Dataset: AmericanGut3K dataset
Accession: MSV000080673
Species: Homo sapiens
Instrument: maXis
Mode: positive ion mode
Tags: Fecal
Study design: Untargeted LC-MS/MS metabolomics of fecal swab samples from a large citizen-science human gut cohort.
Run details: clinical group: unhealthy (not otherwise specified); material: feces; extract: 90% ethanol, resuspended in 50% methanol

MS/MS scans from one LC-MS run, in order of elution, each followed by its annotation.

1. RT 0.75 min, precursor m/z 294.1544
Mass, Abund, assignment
277.1433, 0.10, 
276.1450, 1.00, C12H22NO6+ loss of H2O
268.0312, 0.09, 
258.1360, 0.20, C12H20NO5+ loss of 2 H2O
251.0176, 0.07, 
231.1407, 0.14, 
230.1453, 0.15, 
214.0059, 0.07, 
175.1200, 0.08, 
167.0706, 0.07, C9H11O3+
161.0738, 0.15, 
153.9055, 0.08, 
146.1063, 0.08, 
143.0552, 0.18, 
140.1033, 0.09, 
134.0596, 0.09, C8H8NO+
132.0975, 0.12, 
127.0494, 0.09, 
ID: Composition C12H24NO7+; not identified further. Estimated probability 0.96.

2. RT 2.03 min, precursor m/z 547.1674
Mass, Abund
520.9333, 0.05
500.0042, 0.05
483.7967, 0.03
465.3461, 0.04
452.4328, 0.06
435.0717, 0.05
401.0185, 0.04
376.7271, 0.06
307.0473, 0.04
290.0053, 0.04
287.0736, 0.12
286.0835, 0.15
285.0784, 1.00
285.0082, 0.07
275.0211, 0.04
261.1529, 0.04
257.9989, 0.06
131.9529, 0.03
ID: Best structure, with high confidence: Thiochrome, CC1=C(CCO)SC2=Nc3nc(C)ncc3CN21 (C12H14N4OS, [2M+Na]+). Another ion of the same compound would help confirm this. Estimated probability 0.92.

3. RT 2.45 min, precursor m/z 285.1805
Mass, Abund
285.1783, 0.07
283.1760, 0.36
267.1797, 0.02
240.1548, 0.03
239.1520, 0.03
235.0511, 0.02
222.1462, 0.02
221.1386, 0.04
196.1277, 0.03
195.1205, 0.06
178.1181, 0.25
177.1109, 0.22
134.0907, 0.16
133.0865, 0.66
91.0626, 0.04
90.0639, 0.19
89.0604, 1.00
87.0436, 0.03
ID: Composition C14H25N2O4+; not identified further. Another ion of the same compound would help confirm this. Estimated probability 0.91.

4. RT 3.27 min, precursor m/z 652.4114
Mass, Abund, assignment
652.4087, 1.00, C28H62NO15+ precursor
650.3370, 0.05, 
649.3633, 0.10, 
636.3859, 0.13, 
635.3854, 0.37, C28H59O15+ loss of NH3
372.2312, 0.05, 
323.1692, 0.05, C14H27O8+
301.1227, 0.05, C21H17O2+
279.1477, 0.05, C15H21NO4+•
262.0970, 0.05, 
221.1490, 0.05, 
178.1166, 0.09, 
177.1118, 0.14, C8H17O4+
134.0922, 0.05, 
133.0872, 0.42, C6H13O3+
131.0677, 0.06, 
103.0422, 0.05, 
89.0602, 0.37, C4H9O2+
ID: Composition C28H62NO15+; not identified further. Estimated probability 0.94.
